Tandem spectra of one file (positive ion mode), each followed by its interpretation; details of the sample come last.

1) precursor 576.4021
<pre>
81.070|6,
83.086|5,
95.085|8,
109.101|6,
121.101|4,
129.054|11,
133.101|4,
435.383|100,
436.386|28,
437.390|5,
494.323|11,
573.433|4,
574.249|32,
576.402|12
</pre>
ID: Ion C30H59NO7P+, likely [M+H]+ of C30H58NO7P; structure open. Estimated probability 0.95. Eluted at 15.2 min.
Peak assignments: 576.402 C30H59NO7P+ (precursor); 494.323 C24H49NO7P+ (loss of C6H10); 435.383 C28H51O3+ (loss of C2H8NO4P); 133.101 C10H13+; 129.054 C6H9O3+; 109.101 C8H13+; 95.085 C7H11+; 83.086 C6H11+; 81.070 C6H9+

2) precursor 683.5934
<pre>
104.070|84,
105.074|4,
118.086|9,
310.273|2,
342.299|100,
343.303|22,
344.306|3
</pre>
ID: Composition C40H79N2O6+; not identified further. Estimated probability 0.99. Eluted at 15.2 min.
Peak assignments: 342.299 C20H40NO3+; 118.086 C5H12NO2+; 104.070 C4H10NO2+

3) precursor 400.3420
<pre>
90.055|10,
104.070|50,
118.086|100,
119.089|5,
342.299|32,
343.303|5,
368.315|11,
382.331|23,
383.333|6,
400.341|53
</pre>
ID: Composition C23H46NO4+; not identified further. Class: Carboxylic acids and derivatives. Estimated probability 1.00. Eluted at 15.3 min.
Peak assignments: 400.341 C23H46NO4+ (precursor); 382.331 C23H44NO3+ (loss of H2O); 368.315 C22H42NO3+ (loss of CH4O); 342.299 C20H40NO3+ (loss of C3H6O); 118.086 C5H12NO2+; 104.070 C4H10NO2+; 90.055 C3H8NO2+

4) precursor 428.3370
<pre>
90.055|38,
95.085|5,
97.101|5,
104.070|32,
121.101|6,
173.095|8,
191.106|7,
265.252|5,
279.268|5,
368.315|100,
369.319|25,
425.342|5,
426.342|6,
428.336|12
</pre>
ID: Composition C24H46NO5+; not identified further. Estimated probability 0.93. Eluted at 15.3 min.
Peak assignments: 428.336 C24H46NO5+ (precursor); 368.315 C22H42NO3+ (loss of C2H4O2); 279.268 C19H35O+ (loss of C5H11NO4); 265.252 C18H33O+ (loss of C6H13NO4); 191.106 C12H15O2+; 173.095 C12H13O+; 121.101 C9H13+; 104.070 C4H10NO2+; 97.101 C7H13+; 95.085 C7H11+; 90.055 C3H8NO2+

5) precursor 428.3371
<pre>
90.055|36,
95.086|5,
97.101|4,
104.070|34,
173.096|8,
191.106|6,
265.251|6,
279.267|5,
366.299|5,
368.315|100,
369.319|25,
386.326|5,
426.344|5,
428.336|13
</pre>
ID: Composition C24H46NO5+; not identified further. Estimated probability 0.93. Eluted at 15.3 min.
Peak assignments: 428.336 C24H46NO5+ (precursor); 386.326 C22H44NO4+ (loss of C2H2O); 368.315 C22H42NO3+ (loss of C2H4O2); 366.299 C22H40NO3+ (loss of C2H6O2); 279.267 C19H35O+ (loss of C5H11NO4); 265.251 C18H33O+ (loss of C6H13NO4); 191.106 C12H15O2+; 173.096 C12H13O+; 104.070 C4H10NO2+; 95.086 C7H11+; 90.055 C3H8NO2+

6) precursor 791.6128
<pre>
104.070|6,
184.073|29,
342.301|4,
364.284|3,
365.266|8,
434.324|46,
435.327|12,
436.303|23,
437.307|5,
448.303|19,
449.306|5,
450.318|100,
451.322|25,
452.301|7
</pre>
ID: No confident match or formula. Eluted at 15.4 min.

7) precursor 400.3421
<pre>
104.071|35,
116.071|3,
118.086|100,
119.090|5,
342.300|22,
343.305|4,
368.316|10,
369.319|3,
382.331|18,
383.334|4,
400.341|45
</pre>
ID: Composition C23H46NO4+; not identified further. Estimated probability 1.00. Eluted at 15.4 min.
Peak assignments: 400.341 C23H46NO4+ (precursor); 382.331 C23H44NO3+ (loss of H2O); 368.316 C22H42NO3+ (loss of CH4O); 342.300 C20H40NO3+ (loss of C3H6O); 118.086 C5H12NO2+; 104.071 C4H10NO2+

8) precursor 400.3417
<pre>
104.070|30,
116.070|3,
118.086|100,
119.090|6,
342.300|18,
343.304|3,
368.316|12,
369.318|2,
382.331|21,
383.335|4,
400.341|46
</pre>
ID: Composition C23H46NO4+; not identified further. Estimated probability 1.00. Eluted at 15.4 min.
Peak assignments: 400.341 C23H46NO4+ (precursor); 382.331 C23H44NO3+ (loss of H2O); 368.316 C22H42NO3+ (loss of CH4O); 342.300 C20H40NO3+ (loss of C3H6O); 118.086 C5H12NO2+; 104.070 C4H10NO2+

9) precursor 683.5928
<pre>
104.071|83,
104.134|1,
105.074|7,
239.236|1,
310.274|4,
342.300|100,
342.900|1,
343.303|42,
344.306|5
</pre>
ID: Composition C40H79N2O6+; not identified further. Class: Carboxylic acids and derivatives. Estimated probability 0.99. Eluted at 15.4 min.
Peak assignments: 342.300 C20H40NO3+; 104.071 C4H10NO2+

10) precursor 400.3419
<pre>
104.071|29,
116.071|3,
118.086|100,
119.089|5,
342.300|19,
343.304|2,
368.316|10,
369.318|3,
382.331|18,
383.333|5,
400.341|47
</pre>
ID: Composition C23H46NO4+; not identified further. Estimated probability 1.00. Eluted at 15.4 min.
Peak assignments: 400.341 C23H46NO4+ (precursor); 382.331 C23H44NO3+ (loss of H2O); 368.316 C22H42NO3+ (loss of CH4O); 342.300 C20H40NO3+ (loss of C3H6O); 118.086 C5H12NO2+; 104.071 C4H10NO2+

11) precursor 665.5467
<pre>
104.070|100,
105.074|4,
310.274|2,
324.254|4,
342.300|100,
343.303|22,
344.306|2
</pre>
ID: No confident match or formula. Eluted at 15.5 min.

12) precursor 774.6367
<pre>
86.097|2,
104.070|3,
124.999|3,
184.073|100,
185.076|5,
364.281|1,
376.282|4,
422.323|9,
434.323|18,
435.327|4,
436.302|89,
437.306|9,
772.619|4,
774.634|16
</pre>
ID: Lipid: PC O-36:1 (C44H88NO7P, [M+H]+). Eluted at 15.5 min.
Peak assignments: 774.634 C44H89NO7P+ (precursor); 422.323 C25H44NO4+; 184.073 C5H15NO4P+

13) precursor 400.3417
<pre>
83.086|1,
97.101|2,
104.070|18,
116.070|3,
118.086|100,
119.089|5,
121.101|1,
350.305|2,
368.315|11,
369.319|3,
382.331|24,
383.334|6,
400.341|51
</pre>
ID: Composition C23H46NO4+; not identified further. Estimated probability 1.00. Eluted at 15.6 min.
Peak assignments: 400.341 C23H46NO4+ (precursor); 382.331 C23H44NO3+ (loss of H2O); 368.315 C22H42NO3+ (loss of CH4O); 118.086 C5H12NO2+; 104.070 C4H10NO2+

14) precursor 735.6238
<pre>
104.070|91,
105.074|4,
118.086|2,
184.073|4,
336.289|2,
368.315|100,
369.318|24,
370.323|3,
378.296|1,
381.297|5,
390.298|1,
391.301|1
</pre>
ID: Composition C44H83N2O6+; not identified further. Estimated probability 0.98. Eluted at 15.6 min.
Peak assignments: 368.315 C22H42NO3+; 104.070 C4H10NO2+

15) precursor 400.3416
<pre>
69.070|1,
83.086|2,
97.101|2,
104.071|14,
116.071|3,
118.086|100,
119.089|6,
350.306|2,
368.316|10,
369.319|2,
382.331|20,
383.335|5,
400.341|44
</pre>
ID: Composition C23H46NO4+; not identified further. Estimated probability 1.00. Eluted at 15.7 min.
Peak assignments: 400.341 C23H46NO4+ (precursor); 382.331 C23H44NO3+ (loss of H2O); 368.316 C22H42NO3+ (loss of CH4O); 118.086 C5H12NO2+; 104.071 C4H10NO2+

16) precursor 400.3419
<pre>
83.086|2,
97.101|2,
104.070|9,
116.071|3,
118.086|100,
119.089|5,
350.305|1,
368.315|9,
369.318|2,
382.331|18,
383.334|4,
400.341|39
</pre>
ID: Composition C23H46NO4+; not identified further. Estimated probability 1.00. Eluted at 15.7 min.
Peak assignments: 400.341 C23H46NO4+ (precursor); 382.331 C23H44NO3+ (loss of H2O); 368.315 C22H42NO3+ (loss of CH4O); 118.086 C5H12NO2+; 104.070 C4H10NO2+

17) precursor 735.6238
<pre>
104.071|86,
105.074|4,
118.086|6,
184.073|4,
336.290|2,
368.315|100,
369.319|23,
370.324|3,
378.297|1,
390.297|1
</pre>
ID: Composition C44H83N2O6+; not identified further. Estimated probability 0.98. Eluted at 15.7 min.
Peak assignments: 368.315 C22H42NO3+; 118.086 C5H12NO2+; 104.071 C4H10NO2+

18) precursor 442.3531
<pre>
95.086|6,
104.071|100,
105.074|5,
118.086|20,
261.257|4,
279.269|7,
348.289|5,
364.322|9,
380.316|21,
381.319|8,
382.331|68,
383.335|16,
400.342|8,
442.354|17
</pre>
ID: Composition C25H48NO5+; not identified further. Estimated probability 0.97. Eluted at 15.7 min.
Peak assignments: 442.354 C25H48NO5+ (precursor); 400.342 C23H46NO4+ (loss of C2H2O); 382.331 C23H44NO3+ (loss of C2H4O2); 380.316 C23H42NO3+ (loss of C2H6O2); 364.322 C23H42NO2+ (loss of C2H6O3); 348.289 C22H38NO2+ (loss of C3H10O3); 279.269 C19H35O+ (loss of C6H13NO4); 261.257 C19H33+ (loss of C6H15NO5); 118.086 C5H12NO2+; 104.071 C4H10NO2+; 95.086 C7H11+

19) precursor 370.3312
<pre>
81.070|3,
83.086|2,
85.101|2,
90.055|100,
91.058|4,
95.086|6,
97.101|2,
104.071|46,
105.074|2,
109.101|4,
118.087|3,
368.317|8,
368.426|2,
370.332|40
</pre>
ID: Composition C22H44NO3+; not identified further. Estimated probability 1.00. Eluted at 15.8 min.
Peak assignments: 370.332 C22H44NO3+ (precursor); 104.071 C4H10NO2+; 95.086 C7H11+; 90.055 C3H8NO2+

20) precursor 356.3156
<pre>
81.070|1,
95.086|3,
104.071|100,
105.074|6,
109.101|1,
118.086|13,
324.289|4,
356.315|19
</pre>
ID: Composition C21H42NO3+; not identified further. Class: Carboxylic acids and derivatives. Estimated probability 1.00. Eluted at 15.8 min.
Peak assignments: 356.315 C21H42NO3+ (precursor); 324.289 C20H38NO2+ (loss of CH4O); 118.086 C5H12NO2+; 104.071 C4H10NO2+

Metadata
Sample origin: Melophlus (sponge)
Run details: material: frozen sponge tissue; method: C18 reversed phase, positive ESI, Bruker ImpactII Qq-TOF; setting: Guam; extract: dichloromethane-methanol (1:1)
Data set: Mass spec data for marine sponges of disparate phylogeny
